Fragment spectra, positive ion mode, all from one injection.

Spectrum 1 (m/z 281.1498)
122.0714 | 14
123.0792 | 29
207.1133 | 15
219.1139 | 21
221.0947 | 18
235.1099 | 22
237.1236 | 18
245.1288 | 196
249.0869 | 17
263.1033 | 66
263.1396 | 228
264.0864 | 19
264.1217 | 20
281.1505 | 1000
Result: Ion formula C14H21N2O4+; adduct and structure open. Confidence 0.99. tR 1.9 min.
Candidates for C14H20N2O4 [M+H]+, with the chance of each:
NCCCC(NC(Cc1ccccc1)C(=O)O)C(=O)O, p=0.15
2,5-bis(propylamino)terephthalic acid, CCCNc1cc(C(=O)O)c(NCCC)cc1C(=O)O, p=0.09
something else, p=0.76
Peaks:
207.1133 = C11H15N2O2+ (loss of C3H6O2)
219.1139 = C12H15N2O2+ (loss of C2H6O2)
237.1236 = C12H17N2O3+ (loss of C2H4O)
245.1288 = C14H17N2O2+ (loss of 2 H2O)
263.1396 = C14H19N2O3+ (loss of H2O)
281.1505 = precursor

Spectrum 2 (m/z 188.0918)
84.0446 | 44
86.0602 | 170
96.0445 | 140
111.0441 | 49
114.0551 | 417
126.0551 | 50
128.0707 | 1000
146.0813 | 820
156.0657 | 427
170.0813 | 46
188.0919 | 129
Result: Ion formula C8H14NO4+; adduct and structure open. Likely class: Organooxygen compounds. Confidence 1.00. tR 1.6 min.
Peaks:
84.0446 = C4H6NO+
86.0602 = C4H8NO+
96.0445 = C5H6NO+ (loss of C3H8O3)
111.0441 = C6H7O2+ (loss of C2H7NO2)
114.0551 = C5H8NO2+ (loss of C3H6O2)
126.0551 = C6H8NO2+ (loss of C2H6O2)
128.0707 = C6H10NO2+ (loss of C2H4O2)
146.0813 = C6H12NO3+ (loss of C2H2O)
156.0657 = C7H10NO3+ (loss of CH4O)
170.0813 = C8H12NO3+ (loss of H2O)
188.0919 = precursor

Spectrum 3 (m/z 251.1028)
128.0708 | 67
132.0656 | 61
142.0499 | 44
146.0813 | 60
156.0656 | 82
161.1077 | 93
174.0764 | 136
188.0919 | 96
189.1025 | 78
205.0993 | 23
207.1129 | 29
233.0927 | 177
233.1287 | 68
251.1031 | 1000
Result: Ion formula C12H15N2O4+; adduct and structure open. Confidence 0.99. tR 1.6 min.
Peaks:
128.0708 = C6H10NO2+
132.0656 = C5H10NO3+
142.0499 = C6H8NO3+
146.0813 = C6H12NO3+
156.0656 = C7H10NO3+ (loss of C5H5NO)
161.1077 = C10H13N2+ (loss of C2H2O4)
174.0764 = C7H12NO4+ (loss of C5H3N)
189.1025 = C11H13N2O+ (loss of CH2O3)
207.1129 = C11H15N2O2+ (loss of CO2)
233.0927 = C12H13N2O3+ (loss of H2O)
251.1031 = precursor

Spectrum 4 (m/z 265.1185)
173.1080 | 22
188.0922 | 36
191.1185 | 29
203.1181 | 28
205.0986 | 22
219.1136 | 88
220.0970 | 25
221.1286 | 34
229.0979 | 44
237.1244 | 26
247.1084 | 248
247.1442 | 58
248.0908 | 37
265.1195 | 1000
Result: Ion formula C13H17N2O4+; adduct and structure open. Confidence 1.00. tR 1.7 min.
Peaks:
173.1080 = C11H13N2+ (loss of C2H4O4)
188.0922 = C8H14NO4+ (loss of C5H3N)
191.1185 = C11H15N2O+ (loss of C2H2O3)
203.1181 = C12H15N2O+ (loss of CH2O3)
219.1136 = C12H15N2O2+ (loss of CH2O2)
220.0970 = C12H14NO3+ (loss of CH3NO)
221.1286 = C12H17N2O2+ (loss of CO2)
229.0979 = C13H13N2O2+ (loss of 2 H2O)
237.1244 = C12H17N2O3+ (loss of CO)
247.1084 = C13H15N2O3+ (loss of H2O)
265.1195 = precursor

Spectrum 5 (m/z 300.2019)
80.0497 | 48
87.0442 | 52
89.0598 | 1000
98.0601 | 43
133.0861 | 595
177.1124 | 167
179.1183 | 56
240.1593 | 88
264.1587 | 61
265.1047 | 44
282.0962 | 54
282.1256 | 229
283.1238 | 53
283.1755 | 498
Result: Best structure, with high confidence: Hexaethylene glycol, OCCOCCOCCOCCOCCOCCO (C12H26O7, [M+NH4]+). Confidence 0.91. tR 1.9 min.
Candidates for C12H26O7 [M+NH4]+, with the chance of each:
Hexaethylene glycol, OCCOCCOCCOCCOCCOCCO, p=0.91
something else, p=0.09
Peaks:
87.0442 = C4H7O2+
89.0598 = C4H9O2+ (*CCOCCO)
133.0861 = C6H13O3+ (*CCOCCOCCO)
283.1755 = C12H27O7+ (loss of NH3)

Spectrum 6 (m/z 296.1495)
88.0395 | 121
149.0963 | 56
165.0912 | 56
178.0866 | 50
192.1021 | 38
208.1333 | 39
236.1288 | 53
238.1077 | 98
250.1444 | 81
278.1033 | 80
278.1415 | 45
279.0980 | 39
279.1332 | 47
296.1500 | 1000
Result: Ion formula C15H22NO5+; adduct and structure open. Confidence 0.99. tR 1.9 min.
Peaks:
88.0395 = C3H6NO2+
149.0963 = C10H13O+
165.0912 = C10H13O2+
178.0866 = C10H12NO2+
192.1021 = C11H14NO2+
208.1333 = C12H18NO2+ (loss of C3H4O3)
236.1288 = C13H18NO3+ (loss of C2H4O2)
238.1077 = C12H16NO4+ (loss of C3H6O)
250.1444 = C14H20NO3+ (loss of CH2O2)
296.1500 = precursor

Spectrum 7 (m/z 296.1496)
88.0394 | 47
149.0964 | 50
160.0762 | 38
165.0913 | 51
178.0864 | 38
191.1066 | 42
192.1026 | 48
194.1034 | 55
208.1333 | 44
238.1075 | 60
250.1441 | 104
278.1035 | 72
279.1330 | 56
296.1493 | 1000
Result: C15H22NO5+; most likely C15H21NO5 as [M+H]+. No structure assigned. Confidence 0.95. tR 1.7 min.
Peaks:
88.0394 = C3H6NO2+
149.0964 = C10H13O+
160.0762 = C10H10NO+
165.0913 = C10H13O2+
178.0864 = C10H12NO2+
191.1066 = C12H15O2+
192.1026 = C11H14NO2+
194.1034 = C7H16NO5+
208.1333 = C12H18NO2+ (loss of C3H4O3)
238.1075 = C12H16NO4+ (loss of C3H6O)
250.1441 = C14H20NO3+ (loss of CH2O2)
296.1493 = precursor

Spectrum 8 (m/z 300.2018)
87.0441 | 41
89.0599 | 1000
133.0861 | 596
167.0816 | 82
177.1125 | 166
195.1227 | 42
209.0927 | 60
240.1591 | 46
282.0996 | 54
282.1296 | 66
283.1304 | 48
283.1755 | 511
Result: Best structure, with high confidence: Hexaethylene glycol, OCCOCCOCCOCCOCCOCCO (C12H26O7, [M+NH4]+). Likely class: Organooxygen compounds. Confidence 0.92. tR 1.7 min.
Candidates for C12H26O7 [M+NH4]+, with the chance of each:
Hexaethylene glycol, OCCOCCOCCOCCOCCOCCO, p=0.92
something else, p=0.08
Peaks:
87.0441 = C4H7O2+
89.0599 = C4H9O2+ (*CCOCCO)
133.0861 = C6H13O3+ (*CCOCCOCCO)
195.1227 = C8H19O5+ (*OCCOCCOCCOCCO)
283.1755 = C12H27O7+ (loss of NH3)

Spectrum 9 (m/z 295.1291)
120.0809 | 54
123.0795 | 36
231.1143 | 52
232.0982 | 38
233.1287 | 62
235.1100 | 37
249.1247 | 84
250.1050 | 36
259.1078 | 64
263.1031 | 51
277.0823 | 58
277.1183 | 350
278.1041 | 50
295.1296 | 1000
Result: Ion formula C14H19N2O5+; adduct and structure open. Confidence 1.00. tR 1.7 min.
Peaks:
120.0809 = C8H10N+
233.1287 = C13H17N2O2+ (loss of CH2O3)
259.1078 = C14H15N2O3+ (loss of 2 H2O)
263.1031 = C13H15N2O4+ (loss of CH4O)
277.1183 = C14H17N2O4+ (loss of H2O)
295.1296 = precursor

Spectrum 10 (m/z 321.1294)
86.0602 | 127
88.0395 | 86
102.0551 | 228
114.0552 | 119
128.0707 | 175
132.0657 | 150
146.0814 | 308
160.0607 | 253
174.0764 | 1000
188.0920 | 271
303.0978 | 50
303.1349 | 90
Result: C12H21N2O8+; most likely C12H20N2O8 as [M+H]+. No structure assigned. Confidence 0.98. tR 1.7 min.
Candidates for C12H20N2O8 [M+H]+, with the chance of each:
COC(=O)CN(CCN(CC(=O)O)CC(=O)OC)CC(=O)O, p=0.15
CC(C(=O)O)N(CCN(CC(=O)O)C(C)C(=O)O)CC(=O)O, p=0.07
O=C(O)CCN(CCN(CCC(=O)O)CC(=O)O)CC(=O)O, p=0.04
something else, p=0.74
Peaks:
86.0602 = C4H8NO+
88.0395 = C3H6NO2+
102.0551 = C4H8NO2+
114.0552 = C5H8NO2+
128.0707 = C6H10NO2+
132.0657 = C5H10NO3+
146.0814 = C6H12NO3+
160.0607 = C6H10NO4+
174.0764 = C7H12NO4+
188.0920 = C8H14NO4+

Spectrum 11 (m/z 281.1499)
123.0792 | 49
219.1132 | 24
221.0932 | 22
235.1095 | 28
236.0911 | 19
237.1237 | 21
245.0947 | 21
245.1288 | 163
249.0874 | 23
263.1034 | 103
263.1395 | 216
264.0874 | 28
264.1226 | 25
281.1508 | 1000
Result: Ion formula C14H21N2O4+; adduct and structure open. Confidence 0.99. tR 1.8 min.
Candidates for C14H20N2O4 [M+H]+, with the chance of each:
NCCCC(NC(Cc1ccccc1)C(=O)O)C(=O)O, p=0.15
2,5-bis(propylamino)terephthalic acid, CCCNc1cc(C(=O)O)c(NCCC)cc1C(=O)O, p=0.09
something else, p=0.76
Peaks:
219.1132 = C12H15N2O2+ (loss of C2H6O2)
221.0932 = C11H13N2O3+ (loss of C3H8O)
236.0911 = C12H14NO4+ (loss of C2H7N)
237.1237 = C12H17N2O3+ (loss of C2H4O)
245.1288 = C14H17N2O2+ (loss of 2 H2O)
263.1395 = C14H19N2O3+ (loss of H2O)
264.1226 = C14H18NO4+ (loss of NH3)
281.1508 = precursor

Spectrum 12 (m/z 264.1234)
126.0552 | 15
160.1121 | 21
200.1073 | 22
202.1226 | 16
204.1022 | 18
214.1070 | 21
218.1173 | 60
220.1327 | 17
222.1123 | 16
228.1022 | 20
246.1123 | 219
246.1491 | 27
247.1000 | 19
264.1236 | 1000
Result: Ion formula C14H18NO4+; adduct and structure open. Confidence 1.00. tR 1.9 min.
Peaks:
126.0552 = C6H8NO2+
160.1121 = C11H14N+
200.1073 = C13H14NO+ (loss of CH2O2 + H2O)
202.1226 = C13H16NO+ (loss of CH2O3)
204.1022 = C12H14NO2+ (loss of C2H4O2)
214.1070 = C10H16NO4+ (loss of C4H2)
218.1173 = C13H16NO2+ (loss of CH2O2)
220.1327 = C13H18NO2+ (loss of CO2)
222.1123 = C12H16NO3+ (loss of C2H2O)
228.1022 = C14H14NO2+ (loss of 2 H2O)
246.1123 = C14H16NO3+ (loss of H2O)
264.1236 = precursor

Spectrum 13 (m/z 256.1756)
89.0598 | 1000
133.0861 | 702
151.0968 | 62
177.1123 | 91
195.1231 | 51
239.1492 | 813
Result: Best structure, with high confidence: pentaethylene glycol, OCCOCCOCCOCCOCCO (C10H22O6, [M+NH4]+). Confidence 0.91. tR 1.7 min.
Candidates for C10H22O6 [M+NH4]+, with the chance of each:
pentaethylene glycol, OCCOCCOCCOCCOCCO, p=0.91
something else, p=0.09
Peaks:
89.0598 = C4H9O2+ (*CCOCCO)
133.0861 = C6H13O3+ (*CCOCCOCCO)
151.0968 = C6H15O4+ (*OCCOCCOCCO)
177.1123 = C8H17O4+ (*CCOCCOCCOCCO)
195.1231 = C8H19O5+ (*OCCOCCOCCOCCO)
239.1492 = C10H23O6+ (loss of NH3)

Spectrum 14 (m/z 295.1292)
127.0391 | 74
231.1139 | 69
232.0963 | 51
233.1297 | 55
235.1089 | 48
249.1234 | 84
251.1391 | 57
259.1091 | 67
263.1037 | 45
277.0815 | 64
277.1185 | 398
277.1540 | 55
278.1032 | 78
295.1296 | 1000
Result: Ion formula C14H19N2O5+; adduct and structure open. Confidence 1.00. tR 1.9 min.
Peaks:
127.0391 = C6H7O3+
231.1139 = C13H15N2O2+ (loss of CH2O2 + H2O)
232.0963 = C13H14NO3+ (loss of CH5NO2)
233.1297 = C13H17N2O2+ (loss of CH2O3)
235.1089 = C12H15N2O3+ (loss of C2H4O2)
249.1234 = C13H17N2O3+ (loss of CH2O2)
251.1391 = C13H19N2O3+ (loss of CO2)
263.1037 = C13H15N2O4+ (loss of CH4O)
277.1185 = C14H17N2O4+ (loss of H2O)
278.1032 = C14H16NO5+ (loss of NH3)
295.1296 = precursor

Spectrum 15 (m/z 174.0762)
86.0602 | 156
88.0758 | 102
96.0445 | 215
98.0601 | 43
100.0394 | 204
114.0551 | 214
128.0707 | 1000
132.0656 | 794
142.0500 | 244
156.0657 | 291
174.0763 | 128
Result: Ion formula C7H12NO4+; adduct and structure open. Confidence 1.00. tR 1.7 min.
Peaks:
86.0602 = C4H8NO+ (loss of C3H4O3)
88.0758 = C4H10NO+ (loss of C3H2O3)
96.0445 = C5H6NO+ (loss of C2H6O3)
98.0601 = C5H8NO+ (loss of C2H4O3)
100.0394 = C4H6NO2+ (loss of C3H6O2)
114.0551 = C5H8NO2+ (loss of C2H4O2)
128.0707 = C6H10NO2+ (loss of CH2O2)
132.0656 = C5H10NO3+ (loss of C2H2O)
142.0500 = C6H8NO3+ (loss of CH4O)
156.0657 = C7H10NO3+ (loss of H2O)
174.0763 = precursor

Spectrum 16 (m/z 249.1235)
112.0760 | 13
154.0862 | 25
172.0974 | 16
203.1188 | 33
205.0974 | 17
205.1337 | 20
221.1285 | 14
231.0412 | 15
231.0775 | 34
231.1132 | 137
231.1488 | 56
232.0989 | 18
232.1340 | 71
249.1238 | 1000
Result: Ion formula C13H17N2O3+; adduct and structure open. Confidence 0.92. tR 1.8 min.
Peaks:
112.0760 = C6H10NO+
154.0862 = C8H12NO2+ (loss of C5H5NO)
172.0974 = C8H14NO3+ (loss of C5H3N)
203.1188 = C12H15N2O+ (loss of CH2O2)
205.0974 = C11H13N2O2+ (loss of C2H4O)
205.1337 = C12H17N2O+ (loss of CO2)
221.1285 = C12H17N2O2+ (loss of CO)
231.1132 = C13H15N2O2+ (loss of H2O)
249.1238 = precursor

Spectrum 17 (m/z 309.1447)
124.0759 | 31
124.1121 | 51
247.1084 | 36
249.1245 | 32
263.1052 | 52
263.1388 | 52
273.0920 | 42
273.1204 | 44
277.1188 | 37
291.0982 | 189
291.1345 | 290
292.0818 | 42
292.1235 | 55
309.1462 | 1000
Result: Ion formula C15H21N2O5+; adduct and structure open. Confidence 0.99. tR 1.9 min.
Peaks:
124.0759 = C7H10NO+
124.1121 = C8H14N+
247.1084 = C13H15N2O3+ (loss of C2H6O2)
249.1245 = C13H17N2O3+ (loss of C2H4O2)
263.1388 = C14H19N2O3+ (loss of CH2O2)
277.1188 = C14H17N2O4+ (loss of CH4O)
291.1345 = C15H19N2O4+ (loss of H2O)
309.1462 = precursor

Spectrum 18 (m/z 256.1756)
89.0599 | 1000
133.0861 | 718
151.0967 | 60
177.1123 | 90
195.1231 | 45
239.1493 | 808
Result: Best structure, with high confidence: pentaethylene glycol, OCCOCCOCCOCCOCCO (C10H22O6, [M+NH4]+). Likely class: Organooxygen compounds. Confidence 0.91. tR 1.8 min.
Candidates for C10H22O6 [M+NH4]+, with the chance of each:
pentaethylene glycol, OCCOCCOCCOCCOCCO, p=0.91
something else, p=0.09
Peaks:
89.0599 = C4H9O2+ (*CCOCCO)
133.0861 = C6H13O3+ (*CCOCCOCCO)
151.0967 = C6H15O4+ (*OCCOCCOCCO)
177.1123 = C8H17O4+ (*CCOCCOCCOCCO)
195.1231 = C8H19O5+ (*OCCOCCOCCOCCO)
239.1493 = C10H23O6+ (loss of NH3)

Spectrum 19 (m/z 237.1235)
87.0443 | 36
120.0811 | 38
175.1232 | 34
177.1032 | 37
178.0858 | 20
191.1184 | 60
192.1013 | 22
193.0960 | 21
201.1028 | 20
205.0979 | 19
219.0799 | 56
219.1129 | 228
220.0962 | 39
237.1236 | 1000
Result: Ion formula C12H17N2O3+; adduct and structure open. Confidence 0.99. tR 1.8 min.
Peaks:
87.0443 = C4H7O2+
120.0811 = C8H10N+
175.1232 = C11H15N2+ (loss of CH2O3)
177.1032 = C10H13N2O+ (loss of C2H4O2)
178.0858 = C10H12NO2+ (loss of C2H5NO)
191.1184 = C11H15N2O+ (loss of CH2O2)
192.1013 = C11H14NO2+ (loss of CH3NO)
201.1028 = C12H13N2O+ (loss of 2 H2O)
205.0979 = C11H13N2O2+ (loss of CH4O)
219.1129 = C12H15N2O2+ (loss of H2O)
220.0962 = C12H14NO3+ (loss of NH3)
237.1236 = precursor

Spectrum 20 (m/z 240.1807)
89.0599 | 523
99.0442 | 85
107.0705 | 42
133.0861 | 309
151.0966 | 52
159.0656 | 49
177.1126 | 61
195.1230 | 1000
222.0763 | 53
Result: C10H26NO5+; most likely C10H22O5 as [M+NH4]+. No structure assigned. Confidence 0.92. tR 1.6 min.
Candidates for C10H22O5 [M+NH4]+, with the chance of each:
3,6,9,12-Tetraoxatetradecan-1-ol, CCOCCOCCOCCOCCO, p=0.43
something else, p=0.57
Peaks:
89.0599 = C4H9O2+
99.0442 = C5H7O2+
107.0705 = C4H11O3+
151.0966 = C6H15O4+ (loss of C4H11NO)
177.1126 = C8H17O4+ (loss of C2H9NO)
195.1230 = C8H19O5+ (loss of C2H7N)

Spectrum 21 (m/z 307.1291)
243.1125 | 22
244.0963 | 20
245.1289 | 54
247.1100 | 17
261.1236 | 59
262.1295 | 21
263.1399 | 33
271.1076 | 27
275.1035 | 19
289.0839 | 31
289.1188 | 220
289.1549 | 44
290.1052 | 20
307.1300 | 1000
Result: Ion formula C15H19N2O5+; adduct and structure open. Confidence 1.00. tR 1.6 min.
Peaks:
243.1125 = C14H15N2O2+ (loss of CH2O2 + H2O)
244.0963 = C14H14NO3+ (loss of CH5NO2)
245.1289 = C14H17N2O2+ (loss of CH2O3)
261.1236 = C14H17N2O3+ (loss of CH2O2)
263.1399 = C14H19N2O3+ (loss of CO2)
271.1076 = C15H15N2O3+ (loss of 2 H2O)
275.1035 = C14H15N2O4+ (loss of CH4O)
289.1188 = C15H17N2O4+ (loss of H2O)
307.1300 = precursor

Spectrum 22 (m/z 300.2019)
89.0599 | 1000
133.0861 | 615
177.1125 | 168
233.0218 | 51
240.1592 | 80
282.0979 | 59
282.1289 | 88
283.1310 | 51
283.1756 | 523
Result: Best structure, with high confidence: Hexaethylene glycol, OCCOCCOCCOCCOCCOCCO (C12H26O7, [M+NH4]+). Confidence 0.92. tR 1.8 min.
Candidates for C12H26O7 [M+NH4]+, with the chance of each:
Hexaethylene glycol, OCCOCCOCCOCCOCCOCCO, p=0.92
something else, p=0.08
Peaks:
89.0599 = C4H9O2+ (*CCOCCO)
133.0861 = C6H13O3+ (*CCOCCOCCO)
283.1756 = C12H27O7+ (loss of NH3)

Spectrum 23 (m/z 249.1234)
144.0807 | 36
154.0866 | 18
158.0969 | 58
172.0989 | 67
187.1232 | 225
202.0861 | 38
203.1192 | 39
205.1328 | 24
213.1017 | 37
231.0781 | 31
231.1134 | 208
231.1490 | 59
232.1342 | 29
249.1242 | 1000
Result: Ion formula C13H17N2O3+; adduct and structure open. Confidence 1.00. tR 1.6 min.
Peaks:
144.0807 = C10H10N+
154.0866 = C8H12NO2+ (loss of C5H5NO)
158.0969 = C11H12N+ (loss of C2H5NO3)
172.0989 = C11H12N2+•
187.1232 = C12H15N2+ (loss of CH2O3)
202.0861 = C12H12NO2+ (loss of CH5NO)
213.1017 = C13H13N2O+ (loss of 2 H2O)
231.1134 = C13H15N2O2+ (loss of H2O)
249.1242 = precursor

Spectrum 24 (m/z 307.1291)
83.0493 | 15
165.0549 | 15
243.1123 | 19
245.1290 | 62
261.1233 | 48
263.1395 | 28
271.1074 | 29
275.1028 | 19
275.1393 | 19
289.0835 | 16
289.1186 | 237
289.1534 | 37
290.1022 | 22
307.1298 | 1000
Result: Ion formula C15H19N2O5+; adduct and structure open. Confidence 1.00. tR 1.8 min.
Peaks:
83.0493 = C5H7O+
165.0549 = C9H9O3+
243.1123 = C14H15N2O2+ (loss of CH2O2 + H2O)
245.1290 = C14H17N2O2+ (loss of CH2O3)
261.1233 = C14H17N2O3+ (loss of CH2O2)
263.1395 = C14H19N2O3+ (loss of CO2)
271.1074 = C15H15N2O3+ (loss of 2 H2O)
275.1028 = C14H15N2O4+ (loss of CH4O)
289.1186 = C15H17N2O4+ (loss of H2O)
290.1022 = C15H16NO5+ (loss of NH3)
307.1298 = precursor

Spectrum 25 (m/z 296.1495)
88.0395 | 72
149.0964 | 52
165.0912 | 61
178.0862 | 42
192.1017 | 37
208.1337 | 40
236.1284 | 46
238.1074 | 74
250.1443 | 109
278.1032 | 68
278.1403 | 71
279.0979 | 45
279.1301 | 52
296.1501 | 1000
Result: C15H22NO5+; most likely C15H21NO5 as [M+H]+. No structure assigned. Confidence 0.86. tR 1.8 min.
Peaks:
88.0395 = C3H6NO2+
149.0964 = C10H13O+
165.0912 = C10H13O2+
178.0862 = C10H12NO2+
192.1017 = C11H14NO2+
208.1337 = C12H18NO2+ (loss of C3H4O3)
236.1284 = C13H18NO3+ (loss of C2H4O2)
238.1074 = C12H16NO4+ (loss of C3H6O)
250.1443 = C14H20NO3+ (loss of CH2O2)
296.1501 = precursor

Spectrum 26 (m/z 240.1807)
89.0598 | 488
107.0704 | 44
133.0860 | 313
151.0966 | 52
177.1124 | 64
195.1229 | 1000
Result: C10H26NO5+; most likely C10H22O5 as [M+NH4]+. No structure assigned. Confidence 0.94. tR 1.7 min.
Candidates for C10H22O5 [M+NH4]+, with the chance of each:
3,6,9,12-Tetraoxatetradecan-1-ol, CCOCCOCCOCCOCCO, p=0.43
something else, p=0.57
Peaks:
89.0598 = C4H9O2+
107.0704 = C4H11O3+
151.0966 = C6H15O4+ (loss of C4H11NO)
177.1124 = C8H17O4+ (loss of C2H9NO)
195.1229 = C8H19O5+ (loss of C2H7N)

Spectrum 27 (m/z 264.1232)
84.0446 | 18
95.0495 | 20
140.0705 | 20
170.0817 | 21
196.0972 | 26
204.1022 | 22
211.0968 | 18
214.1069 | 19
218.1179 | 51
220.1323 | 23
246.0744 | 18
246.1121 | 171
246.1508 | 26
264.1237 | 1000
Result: Ion formula C14H18NO4+; adduct and structure open. Confidence 1.00. tR 1.8 min.
Peaks:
84.0446 = C4H6NO+
95.0495 = C6H7O+
140.0705 = C7H10NO2+
170.0817 = C8H12NO3+ (loss of C6H6O)
196.0972 = C10H14NO3+ (loss of C4H4O)
204.1022 = C12H14NO2+ (loss of C2H4O2)
211.0968 = C11H15O4+ (loss of C3H3N)
214.1069 = C10H16NO4+ (loss of C4H2)
218.1179 = C13H16NO2+ (loss of CH2O2)
246.1121 = C14H16NO3+ (loss of H2O)
264.1237 = precursor

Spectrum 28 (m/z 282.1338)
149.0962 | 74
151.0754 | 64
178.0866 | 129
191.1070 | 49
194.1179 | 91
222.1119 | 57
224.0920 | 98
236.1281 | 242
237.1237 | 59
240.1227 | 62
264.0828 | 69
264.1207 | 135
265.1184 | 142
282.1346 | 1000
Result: C14H20NO5+; most likely C14H19NO5 as [M+H]+. No structure assigned. Confidence 0.93. tR 1.7 min.
Peaks:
149.0962 = C10H13O+
151.0754 = C9H11O2+
178.0866 = C10H12NO2+
191.1070 = C12H15O2+ (loss of C2H5NO3)
194.1179 = C11H16NO2+ (loss of C3H4O3)
222.1119 = C12H16NO3+ (loss of C2H4O2)
224.0920 = C11H14NO4+ (loss of C3H6O)
236.1281 = C13H18NO3+ (loss of CH2O2)
240.1227 = C12H18NO4+ (loss of C2H2O)
282.1346 = precursor

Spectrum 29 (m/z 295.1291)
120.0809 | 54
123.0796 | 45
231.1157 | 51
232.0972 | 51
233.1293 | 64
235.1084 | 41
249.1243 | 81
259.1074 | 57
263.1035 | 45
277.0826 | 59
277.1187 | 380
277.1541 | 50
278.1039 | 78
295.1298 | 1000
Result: Ion formula C14H19N2O5+; adduct and structure open. Confidence 1.00. tR 1.8 min.
Peaks:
120.0809 = C8H10N+
123.0796 = C8H11O+
232.0972 = C13H14NO3+ (loss of CH5NO2)
233.1293 = C13H17N2O2+ (loss of CH2O3)
235.1084 = C12H15N2O3+ (loss of C2H4O2)
249.1243 = C13H17N2O3+ (loss of CH2O2)
259.1074 = C14H15N2O3+ (loss of 2 H2O)
263.1035 = C13H15N2O4+ (loss of CH4O)
277.1187 = C14H17N2O4+ (loss of H2O)
295.1298 = precursor

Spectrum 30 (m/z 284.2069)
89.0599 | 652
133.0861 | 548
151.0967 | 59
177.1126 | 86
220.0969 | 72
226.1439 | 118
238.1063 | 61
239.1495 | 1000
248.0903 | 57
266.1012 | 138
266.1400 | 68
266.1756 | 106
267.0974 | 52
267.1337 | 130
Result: C12H30NO6+; most likely C12H26O6 as [M+NH4]+. No structure assigned. Confidence 0.91. tR 1.9 min.
Candidates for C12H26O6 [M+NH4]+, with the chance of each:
3,6,9,12,15-Pentaoxaheptadecan-1-ol, CCOCCOCCOCCOCCOCCO, p=0.41
something else, p=0.59
Peaks:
89.0599 = C4H9O2+
133.0861 = C6H13O3+
151.0967 = C6H15O4+
239.1495 = C10H23O6+ (loss of C2H7N)

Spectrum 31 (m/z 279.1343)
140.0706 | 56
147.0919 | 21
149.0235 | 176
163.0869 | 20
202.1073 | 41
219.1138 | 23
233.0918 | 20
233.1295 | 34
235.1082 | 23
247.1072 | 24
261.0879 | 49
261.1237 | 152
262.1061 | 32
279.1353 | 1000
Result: Ion formula C14H19N2O4+; adduct and structure open. Confidence 0.94. tR 1.7 min.
Peaks:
140.0706 = C7H10NO2+
147.0919 = C9H11N2+
149.0235 = C8H5O3+
163.0869 = C9H11N2O+
202.1073 = C9H16NO4+ (loss of C5H3N)
219.1138 = C12H15N2O2+ (loss of C2H4O2)
233.0918 = C12H13N2O3+ (loss of C2H6O)
233.1295 = C13H17N2O2+ (loss of CH2O2)
235.1082 = C12H15N2O3+ (loss of C2H4O)
247.1072 = C13H15N2O3+ (loss of CH4O)
261.1237 = C14H17N2O3+ (loss of H2O)
279.1353 = precursor

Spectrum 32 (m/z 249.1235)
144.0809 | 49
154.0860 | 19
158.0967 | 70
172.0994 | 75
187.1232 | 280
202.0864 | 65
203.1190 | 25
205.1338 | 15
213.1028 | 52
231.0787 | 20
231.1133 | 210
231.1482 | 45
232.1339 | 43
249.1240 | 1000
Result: Ion formula C13H17N2O3+; adduct and structure open. Confidence 1.00. tR 1.7 min.
Peaks:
144.0809 = C10H10N+
154.0860 = C8H12NO2+ (loss of C5H5NO)
158.0967 = C11H12N+ (loss of C2H5NO3)
172.0994 = C11H12N2+•
187.1232 = C12H15N2+ (loss of CH2O3)
202.0864 = C12H12NO2+ (loss of CH5NO)
203.1190 = C12H15N2O+ (loss of CH2O2)
205.1338 = C12H17N2O+ (loss of CO2)
213.1028 = C13H13N2O+ (loss of 2 H2O)
231.1133 = C13H15N2O2+ (loss of H2O)
249.1240 = precursor

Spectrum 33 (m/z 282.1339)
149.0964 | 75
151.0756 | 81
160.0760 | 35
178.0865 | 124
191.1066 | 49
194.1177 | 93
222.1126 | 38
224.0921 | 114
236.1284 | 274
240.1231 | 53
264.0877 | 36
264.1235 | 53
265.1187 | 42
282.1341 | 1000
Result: C14H20NO5+; most likely C14H19NO5 as [M+H]+. No structure assigned. Likely class: Carboxylic acids and derivatives. Confidence 0.95. tR 1.9 min.
Candidates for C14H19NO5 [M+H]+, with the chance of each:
CC(=O)C=CC=C(C)C1CNC(C(=O)O)C1CC(=O)O (in silico), p=0.22
something else, p=0.78
Peaks:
149.0964 = C10H13O+
151.0756 = C9H11O2+
160.0760 = C10H10NO+
178.0865 = C10H12NO2+
191.1066 = C12H15O2+ (loss of C2H5NO3)
194.1177 = C11H16NO2+ (loss of C3H4O3)
222.1126 = C12H16NO3+ (loss of C2H4O2)
224.0921 = C11H14NO4+ (loss of C3H6O)
236.1284 = C13H18NO3+ (loss of CH2O2)
240.1231 = C12H18NO4+ (loss of C2H2O)
264.1235 = C14H18NO4+ (loss of H2O)
282.1341 = precursor

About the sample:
Source given for the study: Ocean Environmental Samples
Acquired on: Q Exactive
Method: Q Exactive LC-MS
Study: 220420 PlumesBlooms EnvMetabOrbi
